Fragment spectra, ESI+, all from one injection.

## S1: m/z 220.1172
85.0639:1.5% C5H9O+, 90.0536:25.8% C3H8NO2+, 91.0587:1.0%, 98.0231:2.2% C4H4NO2+, 103.0746:2.6% C5H11O2+ (piece *C(O)C(C)(C)CO)
113.0569:1.2%, 116.0325:3.9% C4H6NO3+ (piece *C(=O)NCCC(=O)O), 124.0727:4.3%, 142.0840:2.0%, 156.1057:0.9%
160.0949:1.2% C7H14NO3+ (piece *CNC(=O)C(O)C(C)(C)CO), 166.0840:1.8%, 172.0937:0.8%, 184.0951:9.4% C9H14NO3+ (2 H2O lost), 185.1032:1.1%
186.0961:0.9%, 202.1057:22.5% C9H16NO4+ (H2O lost), 218.1144:1.2%, 220.1167:100.0% C9H18NO5+ precursor
Interpretation: Putatively pantothenic acid (C9H17NO5, [M+H]+): OCC(C)(C)C(O)C(=O)NCCC(=O)O Stereochemistry is not determined. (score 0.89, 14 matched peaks). It comes off at 49 s.

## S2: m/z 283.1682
95.0843:9.8% C7H11+, 97.0626:6.8%, 109.0605:5.5%, 121.0629:10.5%, 123.0791:5.4% C8H11O+
128.0561:5.8%, 147.0792:100.0% C10H11O+, 148.0843:10.2%, 158.0713:12.9% C11H10O+•, 159.0807:21.3%
160.0812:5.8%, 161.0940:7.8%, 165.0715:6.2%, 171.0812:21.7%, 173.0956:57.7% C12H13O+
185.0920:6.4%, 187.1130:8.5%, 210.0993:7.6%, 211.1127:10.2%, 223.1130:12.2%
225.1299:6.0%, 237.1220:6.0%, 239.1429:10.2%, 241.1612:7.9%, 250.1271:5.6%
265.1601:42.7%, 266.1621:12.3%, 283.1670:98.9% C19H23O2+ precursor
Interpretation: The ion is C19H23O2+. It comes off at 201 s.
Chance of each structure for C19H22O2 [M+H]+: CC12C=CC(=O)C=C1CCC1C2=CCC2(C)C(=O)CCC12 14%; COc1ccc2c(c1)CCC1C3CC(=O)C(C)=C3CCC21 10%; COc1ccc2c(c1)C1CC3C4=C(CCC4O)CC3C1C2 7%; COc1ccc2c(c1)CCC1C2CCC2C(=O)C=C(C)C21 5%; not listed 64%

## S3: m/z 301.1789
95.0823:4.8%, 97.0642:18.8% C6H9O+, 119.0862:7.2%, 121.0638:7.1% C8H9O+, 123.0805:10.6% C8H11O+
147.0796:100.0% C10H11O+, 148.0831:5.7%, 158.0716:13.8% C11H10O+•, 159.0794:25.1% C11H11O+, 161.0964:5.6%
171.0795:30.9% C12H11O+, 173.0957:61.8% C12H13O+, 174.0971:6.8%, 185.0934:4.9%, 187.1118:28.4%
188.1138:4.4%, 199.1102:4.6% C14H15O+, 209.0953:4.4%, 211.1114:5.5% C15H15O+ (C4H10O2 lost), 223.1124:10.5%
225.1287:5.6%, 239.1419:12.2% C17H19O+ (C2H6O2 lost), 241.1602:8.7%, 255.1737:5.1% C18H23O+ (CH2O2 lost), 265.1569:43.0% C19H21O+ (2 H2O lost)
266.1611:5.7%, 283.1689:84.3%, 284.1721:25.8%
Interpretation: Ion C19H25O3+, likely [M+H]+ of C19H24O3; structure open. It comes off at 201 s.
Chance of each structure for C19H24O3 [M+H]+: CC12C=CC(=O)C=C1CCC1C2C(O)CC2(C)C(=O)CCC12 16%; 17beta-Hydroxy-3-methoxyestra-1,3,5(10)-trien-16-one, COc1ccc2c(c1)CCC1C2CCC2(C)C(O)C(=O)CC12 4%; COc1ccc2c(c1)CCC1C2CCC2(C)OC(=O)CCC12 3%; not listed 77%

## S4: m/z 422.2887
183.1188:7.7%, 185.1324:15.0%, 195.1201:7.7%, 197.1342:9.9%, 208.1259:6.3%
209.1338:9.0%, 211.1477:7.7% C16H19+, 243.1411:13.1%, 259.1311:6.2%, 275.1820:5.6%
281.1552:7.1%, 283.1525:7.3% C15H23O5+, 305.2330:25.6% C19H31NO2+•, 306.2312:7.2%, 323.2361:24.8% C23H31O+ (CH9NO4 lost)
324.2430:5.8%, 333.2209:5.6%, 337.1703:5.7%, 342.2519:5.6%, 351.2312:93.0% C24H31O2+ (H9NO3 lost)
352.2386:8.0%, 369.2438:67.0%, 370.2390:8.2%, 387.2517:100.0% C24H35O4+ (H2O + NH3 lost), 388.2570:31.6%
389.2615:8.4%, 405.2632:76.9%, 406.2617:13.2%
Interpretation: The ion is C24H40NO5+. Class: Steroids and steroid derivatives. It comes off at 246 s.

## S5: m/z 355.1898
93.0671:3.9%, 119.0822:3.6%, 121.0639:100.0% C8H9O+, 122.0689:3.8%, 131.0848:3.6%
133.1013:5.5% C10H13+, 135.0800:4.1% C9H11O+, 137.0594:4.0%, 145.0686:3.8%, 145.1041:4.1%
147.0802:14.5% C10H11O+, 148.0834:3.9%, 159.1131:6.0%, 161.0977:4.3%, 171.0811:7.9%
173.0954:9.9% C12H13O+, 173.1373:5.6%, 177.0892:4.1% C11H13O2+, 187.1119:6.4%, 201.1307:4.1%
217.1213:5.7% C14H17O2+, 235.1292:7.3%, 247.1273:4.8%, 263.1381:4.4%, 291.1735:7.3% C21H23O+ (CH2O2 + H2O lost)
319.1688:9.6%, 337.1788:23.3% C22H25O3+ (H2O lost), 355.1891:44.0% C22H27O4+ precursor
Interpretation: The ion is C22H27O4+. It comes off at 251 s.
Chance of each structure: meprednisone, CC1CC2C3CCC4=CC(=O)C=CC4(C)C3C(=O)CC2(C)C1(O)C(=O)CO as [M+H-H2O]+ 10%; COc1ccc2c(c1)CCC1C2CCC2(C)C(=O)CC(=CCC(=O)O)C12 as [M+H]+ 10%; Prednylidene, C=C1CC2C3CCC4=CC(=O)C=CC4(C)C3C(O)CC2(C)C1(O)C(=O)CO as [M+H-H2O]+ 8%; not listed 72%

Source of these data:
Sample origin: Homo sapiens
MS platform: maXis
Study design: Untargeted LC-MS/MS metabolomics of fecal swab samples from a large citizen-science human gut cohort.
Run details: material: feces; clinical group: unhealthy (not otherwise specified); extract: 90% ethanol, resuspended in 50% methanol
Dataset: AmericanGut3K dataset
Accession: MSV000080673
